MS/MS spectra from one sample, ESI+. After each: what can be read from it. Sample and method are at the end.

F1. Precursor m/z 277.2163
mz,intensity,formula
56.9651,8,
67.0545,12,C5H7+
69.0701,6,C5H9+
79.0544,12,C6H7+
81.0701,16,C6H9+
86.0966,4,
88.0217,4,
91.0544,6,C7H7+
93.0701,22,C7H9+
95.0857,15,C7H11+
105.0702,5,C8H9+
107.0858,12,C8H11+
109.1013,8,C8H13+
119.0858,5,C9H11+
121.1015,19,C9H13+
133.1016,5,C10H13+
135.1171,18,C10H15+
147.1169,6,C11H15+
149.1328,11,C11H17+
163.1486,7,C12H19+
195.1382,5,C12H19O2+ (C6H10 lost)
221.1536,4,C14H21O2+ (C4H8 lost)
235.1694,4,C15H23O2+ (C3H6 lost)
240.0999,6,
241.1956,4,C18H25+ (2 H2O lost)
249.0547,8,
259.2058,5,C18H27O+ (H2O lost)
277.2163,100,C18H29O2+ precursor
Annotation: Formula only (level 4): ion C18H29O2+; adduct uncertain. It comes off at 566 s. Collision energy 40.

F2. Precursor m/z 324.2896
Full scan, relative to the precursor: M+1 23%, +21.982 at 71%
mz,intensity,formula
55.0546,5,C4H7+
62.0603,100,C2H8NO+
67.0544,15,C5H7+
69.0701,7,C5H9+
79.0544,4,
81.0700,18,C6H9+
83.0857,4,
91.0544,4,
93.0701,5,C7H9+
95.0857,15,C7H11+
105.0700,2,
107.0856,3,
109.1013,6,C8H13+
119.0858,2,
123.1171,3,
133.1014,3,
245.2265,3,
263.2367,3,
292.1668,2,
306.2794,6,C20H36NO+ (H2O lost)
307.2632,8,C20H35O2+ (NH3 lost)
310.1770,6,
324.2896,33,C20H38NO2+ precursor
Annotation: [M+H]+ of NAE 18:2, C20H37NO2. Estimated probability 0.99. It comes off at 568 s. Collision energy 40.

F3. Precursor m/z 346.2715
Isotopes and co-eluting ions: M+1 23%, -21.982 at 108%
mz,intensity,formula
67.0543,1,C5H7+
69.0700,1,C5H9+
81.0700,1,C6H9+
83.0856,1,C6H11+
97.1012,1,C7H13+
121.1013,1,C9H13+
135.1171,1,C10H15+
219.2110,1,C16H27+
237.2215,3,C16H29O+
302.9356,1,
311.2584,2,
346.2714,100,C20H37NNaO2+ precursor
Annotation: [M+Na]+ of NAE 18:2, C20H37NO2. This ion alone may not settle the call. Estimated probability 0.92. It comes off at 568 s. Collision energy 40.

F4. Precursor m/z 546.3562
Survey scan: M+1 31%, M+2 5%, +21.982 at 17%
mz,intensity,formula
60.0810,11,C3H10N+
71.0731,4,
86.0965,39,C5H12N+
98.9843,3,
104.1071,81,C5H14NO+
125.0000,24,C2H6O4P+
184.0736,100,C5H15NO4P+
528.3455,9,C28H51NO6P+ (H2O lost)
546.3563,42,C28H53NO7P+ precursor
Annotation: Fragments are those of a lysophosphatidylcholine. Mass fits LPC 20:3, C28H52NO7P, as [M+H]+. It comes off at 568 s. Collision energy 40.

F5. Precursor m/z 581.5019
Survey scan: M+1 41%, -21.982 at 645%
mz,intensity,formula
104.1071,5,C5H14NO+
184.0731,4,C10H11NNaO+
301.1418,2,
302.2454,100,C18H33NNaO+
Annotation: The ion is C36H66N2NaO2+. Estimated probability 0.93. It comes off at 569 s. Collision energy 40.

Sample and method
Source: Mus musculus
Instrument: Thermo Q Exactive HF hybrid Orbitrap
Sample metadata: method: positive mode, BEH C18; time: 2 days; material: brown adipose tissue; genotype: wild type; treatment: cold exposure 4 C
Title: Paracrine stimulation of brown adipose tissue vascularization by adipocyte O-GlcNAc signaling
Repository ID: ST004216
